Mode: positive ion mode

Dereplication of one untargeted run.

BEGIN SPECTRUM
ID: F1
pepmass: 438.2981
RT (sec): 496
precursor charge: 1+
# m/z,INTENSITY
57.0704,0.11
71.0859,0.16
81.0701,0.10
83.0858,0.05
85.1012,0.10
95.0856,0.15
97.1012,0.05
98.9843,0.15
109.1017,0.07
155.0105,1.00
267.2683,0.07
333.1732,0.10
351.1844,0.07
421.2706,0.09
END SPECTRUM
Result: Ion formula C21H45NO6P+; adduct and structure open. Confidence 0.99.
Fragment ions: 57.0704: C4H9+ | 71.0859: C5H11+ | 81.0701: C6H9+ | 83.0858: C6H11+ | 85.1012: C6H13+ | 95.0856: C7H11+ | 97.1012: C7H13+ | 98.9843: H4O4P+ | 109.1017: C8H13+ | 155.0105: C3H8O5P+ | 267.2683: C18H35O+ | 421.2706: C21H42O6P+
Structure candidates for C21H41O6P [M+NH4]+, most likely first: CPA(18:0/0:0), CCCCCCCCCCCCCCCCCC(=O)OCC1COP(=O)(O)O1 (45%) | CCCCCCCC=CCCCCCCCCC1OCC(COP(=O)(O)O)O1 (3%) | none of these (52%)

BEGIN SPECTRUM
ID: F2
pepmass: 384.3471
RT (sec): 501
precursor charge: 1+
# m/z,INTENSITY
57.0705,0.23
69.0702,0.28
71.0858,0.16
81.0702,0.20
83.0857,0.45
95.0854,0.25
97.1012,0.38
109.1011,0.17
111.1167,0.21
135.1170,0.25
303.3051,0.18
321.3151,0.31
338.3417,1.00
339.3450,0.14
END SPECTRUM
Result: Likely formula C23H45NO3 ([M+H]+, ion C23H46NO3+). Confidence 0.95.
Fragment ions: 57.0705: C4H9+ | 69.0702: C5H9+ | 71.0858: C5H11+ | 81.0702: C6H9+ | 83.0857: C6H11+ | 95.0854: C7H11+ | 97.1012: C7H13+ | 109.1011: C8H13+ | 111.1167: C8H15+ | 135.1170: C10H15+ | 303.3051: C22H39+ | 321.3151: C22H41O+ | 338.3417: C22H44NO+
Structure candidates for C23H45NO3 [M+H]+, most likely first: 23-amino-23-oxotricosanoic acid, NC(=O)CCCCCCCCCCCCCCCCCCCCCC(=O)O (14%) | none of these (86%)

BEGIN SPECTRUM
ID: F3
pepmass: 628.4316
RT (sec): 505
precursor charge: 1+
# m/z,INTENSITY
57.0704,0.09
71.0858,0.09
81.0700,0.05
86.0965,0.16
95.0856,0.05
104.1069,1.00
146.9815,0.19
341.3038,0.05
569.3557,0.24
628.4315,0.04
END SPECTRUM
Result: Lipid LPC 24:1 (C32H64NO7P, [M+Na]+); chains and positions are not fixed. Confidence 0.92.
Fragment ions: 57.0704: C4H9+ | 71.0858: C5H11+ | 81.0700: C6H9+ | 86.0965: C5H12N+ | 95.0856: C7H11+ | 104.1069: C5H14NO+ | 146.9815: C2H5NaO4P+ | 341.3038: C21H41O3+ | 569.3557: C29H55NaO7P+ | 628.4315: precursor

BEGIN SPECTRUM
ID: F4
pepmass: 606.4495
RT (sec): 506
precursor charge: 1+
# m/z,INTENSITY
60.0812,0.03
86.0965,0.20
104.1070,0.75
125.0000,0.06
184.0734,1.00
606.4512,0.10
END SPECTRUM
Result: Fragments are those of a lysophosphatidylcholine. Mass fits LPC 24:1, C32H64NO7P, as [M+H]+.
Fragment ions: 86.0965: C5H12N+ | 104.1070: C5H14NO+ | 125.0000: C2H6O4P+ | 184.0734: C5H15NO4P+ | 606.4512: precursor

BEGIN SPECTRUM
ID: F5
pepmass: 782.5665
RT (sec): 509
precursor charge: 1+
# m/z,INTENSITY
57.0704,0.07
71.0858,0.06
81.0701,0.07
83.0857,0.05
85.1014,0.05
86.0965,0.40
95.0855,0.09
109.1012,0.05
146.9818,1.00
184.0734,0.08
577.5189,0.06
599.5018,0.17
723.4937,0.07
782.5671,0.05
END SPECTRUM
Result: Lipid PC 34:1 (C42H82NO8P, [M+Na]+); chains and positions are not fixed. Confidence 0.93.
Fragment ions: 57.0704: C4H9+ | 71.0858: C5H11+ | 81.0701: C6H9+ | 83.0857: C6H11+ | 85.1014: C6H13+ | 86.0965: C5H12N+ | 95.0855: C7H11+ | 109.1012: C8H13+ | 146.9818: C2H5NaO4P+ | 723.4937: C39H73NaO8P+ | 782.5671: precursor

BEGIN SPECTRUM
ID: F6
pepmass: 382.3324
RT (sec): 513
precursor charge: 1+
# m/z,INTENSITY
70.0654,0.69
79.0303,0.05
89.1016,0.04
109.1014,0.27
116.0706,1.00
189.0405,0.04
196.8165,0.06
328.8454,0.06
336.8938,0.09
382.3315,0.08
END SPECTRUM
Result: Likely formula C23H43NO3 ([M+H]+, ion C23H44NO3+). Class: Carboxylic acids and derivatives. Confidence 0.92.
Fragment ions: 70.0654: C4H8N+ | 109.1014: C8H13+ | 116.0706: C5H10NO2+ | 382.3315: precursor
Structure candidates for C23H43NO3 [M+H]+, most likely first: N-Stearoyl proline, CCCCCCCCCCCCCCCCCC(=O)N1CCCC1C(=O)O (43%) | none of these (57%)

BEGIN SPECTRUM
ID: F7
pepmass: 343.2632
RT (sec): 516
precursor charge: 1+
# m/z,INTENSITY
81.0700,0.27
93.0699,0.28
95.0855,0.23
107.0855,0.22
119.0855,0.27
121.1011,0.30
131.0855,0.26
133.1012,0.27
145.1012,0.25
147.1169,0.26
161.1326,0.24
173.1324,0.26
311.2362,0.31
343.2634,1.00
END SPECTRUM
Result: Ion formula C23H35O2+; adduct and structure open. Class: Fatty Acyls. Confidence 1.00.
Fragment ions: 81.0700: C6H9+ | 93.0699: C7H9+ | 95.0855: C7H11+ | 107.0855: C8H11+ | 119.0855: C9H11+ | 121.1011: C9H13+ | 131.0855: C10H11+ | 133.1012: C10H13+ | 145.1012: C11H13+ | 147.1169: C11H15+ | 161.1326: C12H17+ | 173.1324: C13H17+ | 311.2362: C22H31O+ | 343.2634: precursor

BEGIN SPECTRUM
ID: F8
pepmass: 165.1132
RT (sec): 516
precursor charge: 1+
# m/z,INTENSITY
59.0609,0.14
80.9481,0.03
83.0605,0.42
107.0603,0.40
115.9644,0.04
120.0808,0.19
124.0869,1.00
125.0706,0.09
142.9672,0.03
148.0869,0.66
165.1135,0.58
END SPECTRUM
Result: Ion formula C8H13N4+; adduct and structure open. Confidence 1.00.
Fragment ions: 59.0609: C2H7N2+ | 83.0605: C4H7N2+ | 107.0603: C6H7N2+ | 124.0869: C6H10N3+ | 148.0869: C8H10N3+ | 165.1135: precursor

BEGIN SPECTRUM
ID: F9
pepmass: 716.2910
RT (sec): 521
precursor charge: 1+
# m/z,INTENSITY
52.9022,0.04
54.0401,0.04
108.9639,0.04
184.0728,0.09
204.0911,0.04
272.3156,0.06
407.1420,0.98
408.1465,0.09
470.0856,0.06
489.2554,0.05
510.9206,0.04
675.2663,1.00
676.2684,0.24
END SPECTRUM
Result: Unknown.

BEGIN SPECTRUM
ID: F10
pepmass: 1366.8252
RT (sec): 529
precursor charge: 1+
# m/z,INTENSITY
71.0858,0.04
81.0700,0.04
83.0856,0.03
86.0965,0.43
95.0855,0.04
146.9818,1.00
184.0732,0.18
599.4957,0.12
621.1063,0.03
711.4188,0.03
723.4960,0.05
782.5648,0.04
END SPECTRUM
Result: No confident match or formula.

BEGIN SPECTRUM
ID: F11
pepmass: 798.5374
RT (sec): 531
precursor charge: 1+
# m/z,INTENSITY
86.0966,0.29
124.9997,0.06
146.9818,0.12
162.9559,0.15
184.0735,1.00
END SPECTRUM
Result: No annotation.

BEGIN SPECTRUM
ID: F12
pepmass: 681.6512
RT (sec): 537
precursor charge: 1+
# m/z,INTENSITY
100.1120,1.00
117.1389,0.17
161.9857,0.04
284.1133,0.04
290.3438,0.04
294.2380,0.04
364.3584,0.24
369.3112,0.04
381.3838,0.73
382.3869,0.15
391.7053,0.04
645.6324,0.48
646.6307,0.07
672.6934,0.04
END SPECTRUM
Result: Likely formula C42H84N2O4 ([M+H]+, ion C42H85N2O4+). Class: Fatty Acyls. Confidence 0.97.
Fragment ions: 100.1120: C6H14N+ | 117.1389: C6H17N2+ | 364.3584: C24H46NO+ | 369.3112: C21H41N2O3+ | 381.3838: C24H49N2O+
Structure candidates for C42H84N2O4 [M+H]+, most likely first: CCCCCCC(O)CCCCCCCCCCC(=O)NCCCCCCNC(=O)CCCCCCCCCCC(O)CCCCCC (51%) | none of these (49%)
